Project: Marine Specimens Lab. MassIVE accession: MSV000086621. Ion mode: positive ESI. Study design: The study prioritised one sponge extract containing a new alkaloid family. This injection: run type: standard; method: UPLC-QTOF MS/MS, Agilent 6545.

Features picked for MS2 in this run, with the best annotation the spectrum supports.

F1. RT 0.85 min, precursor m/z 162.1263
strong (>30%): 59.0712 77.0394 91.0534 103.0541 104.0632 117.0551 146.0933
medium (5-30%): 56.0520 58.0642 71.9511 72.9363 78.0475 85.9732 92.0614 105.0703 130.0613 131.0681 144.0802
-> Ion formula C11H16N+; adduct and structure open.
Peak formulas, by exact mass: 58.0642 C3H8N+ | 77.0394 C6H5+ (loss of C5H11N) | 91.0534 C7H7+ (loss of C4H9N) | 103.0541 C8H7+ (loss of C3H9N) | 105.0703 C8H9+ (loss of C3H7N)

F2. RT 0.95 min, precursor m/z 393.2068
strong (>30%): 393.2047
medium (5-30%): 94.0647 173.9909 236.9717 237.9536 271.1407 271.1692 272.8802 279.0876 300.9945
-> Unknown.

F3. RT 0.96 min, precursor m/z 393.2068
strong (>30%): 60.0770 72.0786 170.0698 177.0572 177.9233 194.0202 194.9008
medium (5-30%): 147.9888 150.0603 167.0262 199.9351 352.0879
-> Unassigned.

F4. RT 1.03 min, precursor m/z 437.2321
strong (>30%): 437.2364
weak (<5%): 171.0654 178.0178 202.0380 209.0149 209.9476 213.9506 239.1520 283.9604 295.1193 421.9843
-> No annotation.

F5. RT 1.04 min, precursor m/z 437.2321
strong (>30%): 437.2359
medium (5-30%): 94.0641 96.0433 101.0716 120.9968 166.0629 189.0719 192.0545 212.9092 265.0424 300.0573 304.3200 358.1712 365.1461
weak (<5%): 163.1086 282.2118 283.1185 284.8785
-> Unassigned.

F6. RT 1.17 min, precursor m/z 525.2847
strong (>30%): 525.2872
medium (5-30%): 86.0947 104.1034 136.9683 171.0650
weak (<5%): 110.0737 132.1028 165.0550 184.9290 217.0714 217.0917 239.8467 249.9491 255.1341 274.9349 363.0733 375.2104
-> No confident match or formula.

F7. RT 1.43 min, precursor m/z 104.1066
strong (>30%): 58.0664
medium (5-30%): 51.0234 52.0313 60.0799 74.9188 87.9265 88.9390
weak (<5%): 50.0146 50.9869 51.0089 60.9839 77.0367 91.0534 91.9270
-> Ion formula C5H14NO+; adduct and structure open. Class: Organonitrogen compounds.
Peak formulas, by exact mass: 58.0664 C3H8N+ (loss of C2H6O) | 60.0799 C3H10N+ (loss of C2H4O)

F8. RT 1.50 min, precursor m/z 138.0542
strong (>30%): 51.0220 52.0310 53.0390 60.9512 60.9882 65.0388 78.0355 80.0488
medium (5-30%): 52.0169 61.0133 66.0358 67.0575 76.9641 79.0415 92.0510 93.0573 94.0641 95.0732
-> Ion formula C7H8NO2+; adduct and structure open. Class: Pyridines and derivatives.
Peak formulas, by exact mass: 51.0220 C4H3+ (loss of C3H5NO2) | 52.0169 C3H2N+ (loss of C4H6O2) | 53.0390 C4H5+ (loss of C3H3NO2) | 65.0388 C5H5+ (loss of C2H3NO2) | 80.0488 C5H6N+ (loss of C2H2O2) | 94.0641 C6H8N+ (loss of CO2)
